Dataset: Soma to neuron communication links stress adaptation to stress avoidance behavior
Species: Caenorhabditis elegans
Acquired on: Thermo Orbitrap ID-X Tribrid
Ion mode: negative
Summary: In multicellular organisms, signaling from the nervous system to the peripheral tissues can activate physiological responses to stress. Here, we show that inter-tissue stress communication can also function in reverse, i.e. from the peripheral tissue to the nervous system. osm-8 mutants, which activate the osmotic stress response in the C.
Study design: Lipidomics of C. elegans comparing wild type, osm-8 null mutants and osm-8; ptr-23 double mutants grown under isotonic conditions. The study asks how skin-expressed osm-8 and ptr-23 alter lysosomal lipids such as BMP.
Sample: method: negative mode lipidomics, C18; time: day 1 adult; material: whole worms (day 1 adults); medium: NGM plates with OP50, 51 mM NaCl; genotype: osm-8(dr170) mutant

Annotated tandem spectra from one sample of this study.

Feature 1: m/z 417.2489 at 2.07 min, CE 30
MID at m/z 113.061 [C6H9O2-]	148.153	131.122	73.030 [C3H5O2-]	399.795.
HIGH at m/z 59.014 [C2H3O2-].
Best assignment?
The ion is C21H37O8-. (p = 0.98)

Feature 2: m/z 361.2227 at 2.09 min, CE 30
MID at m/z 73.941	73.030 [C3H5O2-]	138.120.
HIGH at m/z 59.014 [C2H3O2-]	113.061 [C6H9O2-].
Identity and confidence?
The ion is C18H33O7-. (p = 0.94)

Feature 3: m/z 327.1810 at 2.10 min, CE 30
MID at m/z 111.143	309.135	87.009 [C3H3O3-]	160.994.
HIGH at m/z 59.014 [C2H3O2-].
Identity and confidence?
The ion is C17H27O6-. (p = 0.91)

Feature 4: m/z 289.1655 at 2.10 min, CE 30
MID at m/z 113.061 [C6H9O2-]	139.077 [C8H11O2-]	87.009 [C3H3O3-]	62.056.
HIGH at m/z 59.014 [C2H3O2-].
Identity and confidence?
The ion is C14H25O6-. (p = 0.99)

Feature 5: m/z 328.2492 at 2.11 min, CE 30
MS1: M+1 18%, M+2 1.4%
LOW at m/z 268.228.
HIGH at m/z 59.014 [C2H3O2-].
Annotation?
The ion is C18H34NO4-. (p = 0.99)

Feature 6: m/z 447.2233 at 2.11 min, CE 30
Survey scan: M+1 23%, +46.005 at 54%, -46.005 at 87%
HIGH at m/z 59.014 [C2H3O2-]	366.927	87.009 [C3H3O3-]	61.989	117.030.
Annotation?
The ion is C21H35O10-. (p = 0.92)

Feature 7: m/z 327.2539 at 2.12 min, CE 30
MID at m/z 75.923	87.008 [C3H3O3-]	113.061 [C6H9O2-].
HIGH at m/z 59.014 [C2H3O2-]	327.255 [C19H35O4- precursor].
What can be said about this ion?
The ion is C19H35O4-. (p = 0.91)

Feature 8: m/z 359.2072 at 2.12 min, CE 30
MID at m/z 166.868	331.398	99.046 [C5H7O2-]	243.932.
HIGH at m/z 59.014 [C2H3O2-].
Which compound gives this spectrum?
The ion is C18H31O7-. (p = 0.91)

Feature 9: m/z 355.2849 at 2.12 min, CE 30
MID at m/z 58.010	312.127.
HIGH at m/z 355.287 [C21H39O4- precursor]	59.014 [C2H3O2-].
Best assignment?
The ion is C21H39O4-. (p = 0.99)

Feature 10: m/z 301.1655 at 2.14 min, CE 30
MID at m/z 73.019.
HIGH at m/z 59.014 [C2H3O2-]	301.167 [C15H25O6- precursor]	99.045 [C5H7O2-]	87.009 [C3H3O3-]	252.191	73.030 [C3H5O2-]	67.891	71.912.
What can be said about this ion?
The ion is C15H25O6-. (p = 0.99)

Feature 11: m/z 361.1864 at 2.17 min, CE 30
HIGH at m/z 59.014 [C2H3O2-]	113.061 [C6H9O2-]	73.030 [C3H5O2-]	87.044 [C4H7O2-].
Best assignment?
The ion is C17H29O8-. (p = 0.99)

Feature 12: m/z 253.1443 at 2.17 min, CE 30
MID at m/z 171.104	209.193	83.912	167.082	192.940.
HIGH at m/z 209.155 [C13H21O2-].
Best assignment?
C14H21O4-; most likely C14H22O4 as [M-H]-. No structure assigned. (p = 0.96).
Candidates for C14H22O4 [M-H]-, with the chance of each: 0.29 C=C1C(=O)OC(CCCCCCCC)C1C(=O)O; 0.04 4-methyl-2-octyl-5-oxo-2H-furan-3-carboxylic acid, CCCCCCCCC1OC(=O)C(C)=C1C(=O)O; 0.67 something else

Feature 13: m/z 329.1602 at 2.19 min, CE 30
LOW at m/z 143.073	50.016	72.896	268.323	63.896	57.001.
MID at m/z 329.160 [C16H25O7- precursor]	87.009 [C3H3O3-]	60.017.
HIGH at m/z 59.014 [C2H3O2-].
What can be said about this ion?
The ion is C16H25O7-. This ion alone may not settle the call. (p = 0.94)

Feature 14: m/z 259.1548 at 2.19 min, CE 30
MID at m/z 73.030 [C3H5O2-]	113.061 [C6H9O2-]	57.035 [C3H5O-]	62.038.
HIGH at m/z 87.008 [C3H3O3-]	59.014 [C2H3O2-]	259.156 [C13H23O5- precursor]	99.045 [C5H7O2-]	143.071 [C7H11O3-].
Identity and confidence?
The ion is C13H23O5-. (p = 0.99)

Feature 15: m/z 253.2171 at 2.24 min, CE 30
MID at m/z 127.077 [C7H11O2-]	61.916	73.005	102.126.
HIGH at m/z 253.216 [C16H29O2- precursor]	209.155 [C13H21O2-].
Best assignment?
The ion is C16H29O2-. (p = 1.00)

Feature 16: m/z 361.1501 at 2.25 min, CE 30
MID at m/z 113.062 [C6H9O2-].
HIGH at m/z 59.014 [C2H3O2-].
What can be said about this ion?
The ion is C16H25O9-. (p = 0.95)

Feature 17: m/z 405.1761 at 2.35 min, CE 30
MID at m/z 77.910.
HIGH at m/z 59.014 [C2H3O2-]	99.046 [C5H7O2-]	50.070.
Annotation?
The ion is C18H29O10-. (p = 0.92)

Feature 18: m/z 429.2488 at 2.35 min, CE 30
HIGH at m/z 59.014 [C2H3O2-]	153.150	369.091	159.084	99.046 [C5H7O2-].
Identity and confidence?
The ion is C22H37O8-. (p = 0.91)

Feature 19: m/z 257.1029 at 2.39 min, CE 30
HIGH at m/z 257.105 [C12H17O6- precursor]	59.014 [C2H3O2-]	153.092 [C9H13O2-]	87.009 [C3H3O3-]	155.072 [C8H11O3-]	213.113 [C11H17O4-]	75.064	73.030 [C3H5O2-].
What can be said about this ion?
The ion is C12H17O6-. (p = 0.97)

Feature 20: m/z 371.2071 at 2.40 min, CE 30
HIGH at m/z 59.014 [C2H3O2-]	371.207 [C19H31O7- precursor]	87.009 [C3H3O3-]	114.091	94.959	82.900.
Annotation?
The ion is C19H31O7-. (p = 0.93)

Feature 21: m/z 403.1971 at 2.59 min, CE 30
HIGH at m/z 59.014 [C2H3O2-]	113.061 [C6H9O2-]	403.197 [C19H31O9- precursor]	51.050	231.951	283.887	87.008 [C3H3O3-]	65.095.
Which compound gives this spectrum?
The ion is C19H31O9-. (p = 0.96)

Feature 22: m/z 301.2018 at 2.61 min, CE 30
HIGH at m/z 59.014 [C2H3O2-]	87.009 [C3H3O3-]	301.204 [C16H29O5- precursor]	99.045 [C5H7O2-]	78.069.
What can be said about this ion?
The ion is C16H29O5-. (p = 0.94)
